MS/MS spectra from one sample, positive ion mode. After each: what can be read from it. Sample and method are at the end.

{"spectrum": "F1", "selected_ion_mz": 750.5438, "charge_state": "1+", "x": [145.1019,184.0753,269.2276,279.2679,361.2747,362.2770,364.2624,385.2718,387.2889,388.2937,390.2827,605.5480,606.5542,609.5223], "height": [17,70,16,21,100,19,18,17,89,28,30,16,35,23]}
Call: Composition C43H77NO7P+; not identified further. Class: Glycerophospholipids. Estimated probability 0.99. Elutes at 9.3 min.
Fragment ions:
145.1019 C11H13+
269.2276 C20H29+
279.2679 C19H35O+
361.2747 C23H37O3+
387.2889 C25H39O3+
605.5480 C39H73O4+

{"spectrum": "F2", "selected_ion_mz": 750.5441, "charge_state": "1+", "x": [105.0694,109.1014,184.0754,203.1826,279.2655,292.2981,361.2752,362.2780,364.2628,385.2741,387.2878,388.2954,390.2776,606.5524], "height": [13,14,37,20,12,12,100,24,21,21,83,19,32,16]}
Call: Composition C43H77NO7P+; not identified further. Class: Glycerophospholipids. Estimated probability 0.99. Elutes at 9.3 min.
Fragment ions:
105.0694 C8H9+
109.1014 C8H13+
361.2752 C23H37O3+
385.2741 C25H37O3+
387.2878 C25H39O3+
388.2954 C21H43NO3P+

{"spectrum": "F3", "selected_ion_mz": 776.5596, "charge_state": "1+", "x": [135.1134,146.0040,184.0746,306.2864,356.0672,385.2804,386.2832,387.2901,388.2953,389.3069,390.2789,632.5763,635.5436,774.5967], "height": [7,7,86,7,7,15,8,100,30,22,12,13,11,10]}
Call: Composition C45H79NO7P+; not identified further. Class: Glycerophospholipids. Estimated probability 0.99. Elutes at 9.5 min.
Fragment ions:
387.2901 C25H39O3+
390.2789 C27H36NO+
632.5763 C44H74NO+

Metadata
Acquired on: maXis
Run type: blank
Method: positive ESI, C18 RP-UPLC, maXis Impact, methanol blank
Keywords: breast milk, GNPS, SEED CMI
Accession: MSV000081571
